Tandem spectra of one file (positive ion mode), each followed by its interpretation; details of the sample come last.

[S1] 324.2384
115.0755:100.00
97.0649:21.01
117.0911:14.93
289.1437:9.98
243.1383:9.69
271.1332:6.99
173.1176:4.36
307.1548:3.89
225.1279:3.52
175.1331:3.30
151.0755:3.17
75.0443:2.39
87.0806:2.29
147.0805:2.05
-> C15H34NO6+; most likely C15H30O6 as [M+NH4]+. No structure assigned. It comes off at 5.6 min.
Assigned peaks: 97.0649 C6H9O+; 115.0755 C6H11O2+; 117.0911 C6H13O2+; 173.1176 C9H17O3+ (C6H17NO3 lost)

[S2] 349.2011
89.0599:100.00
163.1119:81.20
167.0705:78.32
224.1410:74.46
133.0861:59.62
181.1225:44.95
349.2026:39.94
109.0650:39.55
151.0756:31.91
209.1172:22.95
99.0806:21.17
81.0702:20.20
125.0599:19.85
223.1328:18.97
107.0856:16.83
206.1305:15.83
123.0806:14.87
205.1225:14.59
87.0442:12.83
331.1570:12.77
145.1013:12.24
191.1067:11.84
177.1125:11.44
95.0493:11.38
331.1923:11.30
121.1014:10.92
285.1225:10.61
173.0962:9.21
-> Ion formula C20H29O5+; adduct and structure open. It comes off at 5.6 min.
Assigned peaks: 81.0702 C6H9+; 87.0442 C4H7O2+; 95.0493 C6H7O+; 99.0806 C6H11O+; 107.0856 C8H11+; 109.0650 C7H9O+; 121.1014 C9H13+; 123.0806 C8H11O+; 125.0599 C7H9O2+; 145.1013 C11H13+; 151.0756 C9H11O2+ (C11H18O3 lost); 163.1119 C11H15O+ (C9H14O4 lost); 167.0705 C9H11O3+ (C11H18O2 lost); 173.0962 C12H13O+ (C8H16O4 lost); 181.1225 C11H17O2+ (C9H12O3 lost); 191.1067 C12H15O2+ (C8H14O3 lost); 205.1225 C13H17O2+ (C7H12O3 lost); 206.1305 C13H18O2+•; 209.1172 C12H17O3+ (C8H12O2 lost); 223.1328 C13H19O3+ (C7H10O2 lost); 224.1410 C13H20O3+•; 349.2026 C20H29O5+ (precursor)

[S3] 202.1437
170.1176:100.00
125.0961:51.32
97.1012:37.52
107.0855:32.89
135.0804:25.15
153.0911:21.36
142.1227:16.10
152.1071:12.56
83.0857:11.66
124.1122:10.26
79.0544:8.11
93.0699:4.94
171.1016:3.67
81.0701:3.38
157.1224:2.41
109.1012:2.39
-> C10H20NO3+; most likely C10H19NO3 as [M+H]+. No structure assigned. Class: Fatty Acyls. It comes off at 5.7 min.
Possible structures for C10H19NO3 [M+H]+ (probability): methyl 9-amino-9-oxononanoate, COC(=O)CCCCCCCC(N)=O 42%; 10-amino-10-oxodecanoic acid, NC(=O)CCCCCCCCC(=O)O 3%; 8-amino-3,6-dimethyl-8-oxooctanoic acid, CC(CCC(C)CC(=O)O)CC(N)=O 3%; other 52%
Assigned peaks: 79.0544 C6H7+ (C4H13NO3 lost); 83.0857 C6H11+ (C4H9NO3 lost); 93.0699 C7H9+ (C3H11NO3 lost); 97.1012 C7H13+ (C3H7NO3 lost); 107.0855 C8H11+ (C2H9NO3 lost); 124.1122 C8H14N+ (C2H6O3 lost); 125.0961 C8H13O+ (C2H7NO2 lost); 135.0804 C9H11O+ (CH9NO2 lost); 142.1227 C8H16NO+ (C2H4O2 lost); 152.1071 C9H14NO+ (CH6O2 lost); 153.0911 C9H13O2+ (CH7NO lost); 170.1176 C9H16NO2+ (CH4O lost)

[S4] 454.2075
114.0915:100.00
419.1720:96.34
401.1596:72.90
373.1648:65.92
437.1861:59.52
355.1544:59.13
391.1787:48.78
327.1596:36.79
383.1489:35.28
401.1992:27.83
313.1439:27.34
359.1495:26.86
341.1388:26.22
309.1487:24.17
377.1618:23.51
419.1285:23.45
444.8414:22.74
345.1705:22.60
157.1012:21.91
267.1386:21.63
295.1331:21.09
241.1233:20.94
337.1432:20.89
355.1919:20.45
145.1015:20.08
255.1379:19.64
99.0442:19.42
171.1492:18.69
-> Ion formula C22H32NO9+; adduct and structure open. It comes off at 5.7 min.
Assigned peaks: 99.0442 C5H7O2+; 145.1015 C11H13+; 157.1012 C12H13+; 241.1233 C16H17O2+; 255.1379 C17H19O2+ (C5H13NO7 lost); 295.1331 C19H19O3+ (C3H13NO6 lost); 309.1487 C20H21O3+ (C2H11NO6 lost); 313.1439 C19H21O4+ (C3H11NO5 lost); 327.1596 C20H23O4+ (C2H9NO5 lost); 337.1432 C21H21O4+ (CH11NO5 lost); 341.1388 C20H21O5+ (C2H11NO4 lost); 345.1705 C20H25O5+ (C2H7NO4 lost); 355.1544 C21H23O5+ (CH9NO4 lost); 359.1495 C20H23O6+ (C2H9NO3 lost); 373.1648 C21H25O6+ (CH7NO3 lost); 383.1489 C22H23O6+ (H9NO3 lost); 401.1596 C22H25O7+ (2 H2O + NH3 lost); 419.1720 C22H27O8+ (H2O + NH3 lost)

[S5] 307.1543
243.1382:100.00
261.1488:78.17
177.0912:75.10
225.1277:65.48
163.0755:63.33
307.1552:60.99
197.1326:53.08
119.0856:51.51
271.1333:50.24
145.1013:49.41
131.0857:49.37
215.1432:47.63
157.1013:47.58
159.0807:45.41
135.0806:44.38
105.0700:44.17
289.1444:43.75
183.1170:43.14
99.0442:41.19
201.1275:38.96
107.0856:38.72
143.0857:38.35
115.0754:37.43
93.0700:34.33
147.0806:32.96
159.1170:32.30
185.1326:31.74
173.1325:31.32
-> Ion formula C17H23O5+; adduct and structure open. It comes off at 5.7 min.
Assigned peaks: 93.0700 C7H9+; 99.0442 C5H7O2+; 105.0700 C8H9+; 107.0856 C8H11+; 115.0754 C6H11O2+ (C11H12O3 lost); 119.0856 C9H11+ (C8H12O5 lost); 131.0857 C10H11+ (C7H12O5 lost); 135.0806 C9H11O+ (C8H12O4 lost); 143.0857 C11H11+ (C6H12O5 lost); 145.1013 C11H13+ (C6H10O5 lost); 147.0806 C10H11O+ (C7H12O4 lost); 157.1013 C12H13+ (C5H10O5 lost); 159.0807 C11H11O+ (C6H12O4 lost); 159.1170 C12H15+ (C5H8O5 lost); 163.0755 C10H11O2+ (C7H12O3 lost); 173.1325 C13H17+ (C4H6O5 lost); 177.0912 C11H13O2+ (C6H10O3 lost); 183.1170 C14H15+ (C3H8O5 lost); 185.1326 C14H17+ (C3H6O5 lost); 197.1326 C15H17+ (C2H6O5 lost); 201.1275 C14H17O+ (C3H6O4 lost); 215.1432 C15H19O+ (C2H4O4 lost); 225.1277 C16H17O+ (CH6O4 lost); 243.1382 C16H19O2+ (CH2O2 + H2O lost); 261.1488 C16H21O3+ (CH2O2 lost); 271.1333 C17H19O3+ (2 H2O lost); 289.1444 C17H21O4+ (H2O lost); 307.1552 C17H23O5+ (precursor)

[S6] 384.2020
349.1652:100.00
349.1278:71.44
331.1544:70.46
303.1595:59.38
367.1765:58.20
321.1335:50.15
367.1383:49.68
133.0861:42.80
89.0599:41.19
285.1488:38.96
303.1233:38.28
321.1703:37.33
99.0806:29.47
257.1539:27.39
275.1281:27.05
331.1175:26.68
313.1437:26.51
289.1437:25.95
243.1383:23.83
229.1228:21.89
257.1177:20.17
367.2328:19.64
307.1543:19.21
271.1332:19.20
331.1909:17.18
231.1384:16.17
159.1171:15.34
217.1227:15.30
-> C19H30NO7+; most likely C19H26O7 as [M+NH4]+. No structure assigned. It comes off at 5.7 min.
Assigned peaks: 89.0599 C4H9O2+; 99.0806 C6H11O+; 133.0861 C6H13O3+; 159.1171 C12H15+; 217.1227 C14H17O2+ (C5H13NO5 lost); 231.1384 C15H19O2+ (C4H11NO5 lost); 243.1383 C16H19O2+ (C3H11NO5 lost); 257.1177 C16H17O3+ (C3H13NO4 lost); 257.1539 C17H21O2+ (C2H9NO5 lost); 271.1332 C17H19O3+ (C2H11NO4 lost); 275.1281 C16H19O4+ (C3H11NO3 lost); 285.1488 C18H21O3+ (CH9NO4 lost); 289.1437 C17H21O4+ (C2H9NO3 lost); 303.1233 C17H19O5+ (C2H11NO2 lost); 303.1595 C18H23O4+ (CH7NO3 lost); 307.1543 C17H23O5+ (C2H7NO2 lost); 313.1437 C19H21O4+ (H9NO3 lost); 321.1335 C17H21O6+ (C2H9NO lost); 321.1703 C18H25O5+ (CH5NO2 lost); 331.1544 C19H23O5+ (2 H2O + NH3 lost); 349.1652 C19H25O6+ (H2O + NH3 lost); 367.1765 C19H27O7+ (NH3 lost)

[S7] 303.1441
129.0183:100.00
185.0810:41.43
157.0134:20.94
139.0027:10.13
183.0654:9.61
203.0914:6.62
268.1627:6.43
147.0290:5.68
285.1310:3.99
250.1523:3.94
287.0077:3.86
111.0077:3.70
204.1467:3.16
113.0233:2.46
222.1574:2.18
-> Ion formula C14H23O7+; adduct and structure open. It comes off at 5.7 min.
Assigned peaks: 129.0183 C5H5O4+ (C9H18O3 lost); 147.0290 C5H7O5+ (C9H16O2 lost); 157.0134 C6H5O5+ (C8H18O2 lost); 183.0654 C9H11O4+ (C5H12O3 lost); 185.0810 C9H13O4+ (C5H10O3 lost); 203.0914 C9H15O5+ (C5H8O2 lost)

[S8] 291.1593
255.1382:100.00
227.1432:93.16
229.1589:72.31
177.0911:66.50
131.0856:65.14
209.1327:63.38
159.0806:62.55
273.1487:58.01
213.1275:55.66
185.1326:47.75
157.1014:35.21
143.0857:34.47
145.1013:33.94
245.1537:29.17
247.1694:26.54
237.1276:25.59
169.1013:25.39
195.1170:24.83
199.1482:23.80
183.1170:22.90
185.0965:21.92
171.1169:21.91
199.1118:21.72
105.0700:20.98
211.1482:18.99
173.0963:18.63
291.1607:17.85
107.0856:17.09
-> Ion formula C17H23O4+; adduct and structure open. It comes off at 5.7 min.
Assigned peaks: 105.0700 C8H9+ (C9H14O4 lost); 107.0856 C8H11+ (C9H12O4 lost); 131.0856 C10H11+ (C7H12O4 lost); 143.0857 C11H11+ (C6H12O4 lost); 145.1013 C11H13+ (C6H10O4 lost); 157.1014 C12H13+ (C5H10O4 lost); 159.0806 C11H11O+ (C6H12O3 lost); 169.1013 C13H13+ (C4H10O4 lost); 171.1169 C13H15+ (C4H8O4 lost); 173.0963 C12H13O+ (C5H10O3 lost); 177.0911 C11H13O2+ (C6H10O2 lost); 183.1170 C14H15+ (C3H8O4 lost); 185.0965 C13H13O+ (C4H10O3 lost); 185.1326 C14H17+ (C3H6O4 lost); 195.1170 C15H15+ (C2H8O4 lost); 199.1118 C14H15O+ (C3H8O3 lost); 199.1482 C15H19+ (C2H4O4 lost); 209.1327 C16H17+ (CH6O4 lost); 211.1482 C16H19+ (CH4O4 lost); 213.1275 C15H17O+ (C2H6O3 lost); 227.1432 C16H19O+ (CH2O2 + H2O lost); 229.1589 C16H21O+ (CH2O3 lost); 237.1276 C17H17O+ (3 H2O lost); 245.1537 C16H21O2+ (CH2O2 lost); 247.1694 C16H23O2+ (CO2 lost); 255.1382 C17H19O2+ (2 H2O lost); 273.1487 C17H21O3+ (H2O lost); 291.1607 C17H23O4+ (precursor)

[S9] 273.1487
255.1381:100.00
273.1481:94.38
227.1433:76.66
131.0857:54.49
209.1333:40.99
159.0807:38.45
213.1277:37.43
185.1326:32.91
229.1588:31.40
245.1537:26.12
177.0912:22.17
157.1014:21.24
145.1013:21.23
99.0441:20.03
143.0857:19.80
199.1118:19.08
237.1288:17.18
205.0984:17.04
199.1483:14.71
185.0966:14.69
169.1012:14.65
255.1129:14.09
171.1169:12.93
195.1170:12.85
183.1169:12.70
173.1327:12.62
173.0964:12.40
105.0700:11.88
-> Ion formula C17H21O3+; adduct and structure open. Possibly an in-source product of S8. It comes off at 5.7 min.
Assigned peaks: 99.0441 C5H7O2+ (C12H14O lost); 105.0700 C8H9+ (C9H12O3 lost); 131.0857 C10H11+ (C7H10O3 lost); 143.0857 C11H11+ (C6H10O3 lost); 145.1013 C11H13+ (C6H8O3 lost); 157.1014 C12H13+ (C5H8O3 lost); 159.0807 C11H11O+ (C6H10O2 lost); 169.1012 C13H13+ (C4H8O3 lost); 171.1169 C13H15+ (C4H6O3 lost); 173.0964 C12H13O+ (C5H8O2 lost); 173.1327 C13H17+ (C4H4O3 lost); 177.0912 C11H13O2+ (C6H8O lost); 183.1169 C14H15+ (C3H6O3 lost); 185.0966 C13H13O+ (C4H8O2 lost); 185.1326 C14H17+ (C3H4O3 lost); 195.1170 C15H15+ (C2H6O3 lost); 199.1118 C14H15O+ (C3H6O2 lost); 199.1483 C15H19+ (C2H2O3 lost); 209.1333 C16H17+ (CH2O2 + H2O lost); 213.1277 C15H17O+ (C2H4O2 lost); 227.1433 C16H19O+ (CH2O2 lost); 229.1588 C16H21O+ (CO2 lost); 245.1537 C16H21O2+ (CO lost); 255.1381 C17H19O2+ (H2O lost); 273.1481 C17H21O3+ (precursor)

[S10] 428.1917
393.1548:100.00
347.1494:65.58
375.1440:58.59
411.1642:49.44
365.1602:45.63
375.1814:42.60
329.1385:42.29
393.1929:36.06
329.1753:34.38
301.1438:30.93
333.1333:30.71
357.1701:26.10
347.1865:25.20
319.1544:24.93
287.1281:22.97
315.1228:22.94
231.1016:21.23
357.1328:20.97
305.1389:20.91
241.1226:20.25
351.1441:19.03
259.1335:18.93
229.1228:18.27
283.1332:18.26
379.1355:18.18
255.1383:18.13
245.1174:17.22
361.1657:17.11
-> C20H30NO9+; most likely C20H26O9 as [M+NH4]+. No structure assigned. It comes off at 5.8 min.
Assigned peaks: 229.1228 C15H17O2+ (C5H13NO7 lost); 231.1016 C14H15O3+ (C6H15NO6 lost); 245.1174 C15H17O3+ (C5H13NO6 lost); 255.1383 C17H19O2+ (C3H11NO7 lost); 259.1335 C16H19O3+ (C4H11NO6 lost); 283.1332 C18H19O3+ (C2H11NO6 lost); 287.1281 C17H19O4+ (C3H11NO5 lost); 301.1438 C18H21O4+ (C2H9NO5 lost); 305.1389 C17H21O5+ (C3H9NO4 lost); 315.1228 C18H19O5+ (C2H11NO4 lost); 319.1544 C18H23O5+ (C2H7NO4 lost); 329.1385 C19H21O5+ (CH9NO4 lost); 333.1333 C18H21O6+ (C2H9NO3 lost); 347.1494 C19H23O6+ (CH7NO3 lost); 351.1441 C18H23O7+ (C2H7NO2 lost); 357.1328 C20H21O6+ (H9NO3 lost); 365.1602 C19H25O7+ (CH5NO2 lost); 375.1440 C20H23O7+ (2 H2O + NH3 lost); 393.1548 C20H25O8+ (H2O + NH3 lost); 411.1642 C20H27O9+ (NH3 lost)

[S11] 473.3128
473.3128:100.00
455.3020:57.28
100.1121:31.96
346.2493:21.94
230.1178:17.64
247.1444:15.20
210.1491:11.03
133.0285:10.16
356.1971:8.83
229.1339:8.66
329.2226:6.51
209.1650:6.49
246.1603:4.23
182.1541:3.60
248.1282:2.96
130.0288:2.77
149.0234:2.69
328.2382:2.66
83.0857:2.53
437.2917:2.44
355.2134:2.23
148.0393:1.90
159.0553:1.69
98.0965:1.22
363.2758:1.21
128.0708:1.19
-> C26H41N4O4+; most likely C26H40N4O4 as [M+H]+. No structure assigned. It comes off at 5.8 min.
Assigned peaks: 83.0857 C6H11+; 100.1121 C6H14N+; 133.0285 C8H5O2+; 149.0234 C8H5O3+; 182.1541 C11H20NO+; 209.1650 C12H21N2O+; 210.1491 C12H20NO2+; 229.1339 C14H17N2O+; 230.1178 C14H16NO2+; 246.1603 C14H20N3O+; 247.1444 C14H19N2O2+; 248.1282 C14H18NO3+; 328.2382 C20H30N3O+ (C6H11NO3 lost); 329.2226 C20H29N2O2+ (C6H12N2O2 lost); 346.2493 C20H32N3O2+ (C6H9NO2 lost); 356.1971 C20H26N3O3+ (C6H15NO lost); 437.2917 C26H37N4O2+ (2 H2O lost); 455.3020 C26H39N4O3+ (H2O lost); 473.3128 C26H41N4O4+ (precursor)

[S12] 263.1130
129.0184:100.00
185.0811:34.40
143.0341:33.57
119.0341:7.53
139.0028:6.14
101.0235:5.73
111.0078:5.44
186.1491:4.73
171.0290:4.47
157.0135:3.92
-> C11H19O7+; most likely C11H18O7 as [M+H]+. No structure assigned. It comes off at 5.8 min.
Possible structures for C11H18O7 [M+H]+ (probability): CCCCOC(=O)CC(O)(CC(=O)OC)C(=O)O (in silico) 5%; CCCCOC(=O)CC(O)(CC(=O)O)C(=O)OC (in silico) 4%; CCCOC(=O)CC(O)(CC(=O)OC)C(=O)OC 3%; other 88%
Assigned peaks: 101.0235 C4H5O3+ (C7H14O4 lost); 111.0078 C5H3O3+ (C6H16O4 lost); 119.0341 C4H7O4+ (C7H12O3 lost); 129.0184 C5H5O4+ (C6H14O3 lost); 143.0341 C6H7O4+ (C5H12O3 lost); 185.0811 C9H13O4+ (C2H6O3 lost)

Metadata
Source given for the study: environmental samples
Acquired on: Q Exactive
Study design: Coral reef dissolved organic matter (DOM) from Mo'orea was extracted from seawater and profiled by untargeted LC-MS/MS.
Setting: coral reef, Mo'orea
Method: Q Exactive LC-MS/MS, PPL extract
Material: seawater DOM (PPL extract)
Dataset: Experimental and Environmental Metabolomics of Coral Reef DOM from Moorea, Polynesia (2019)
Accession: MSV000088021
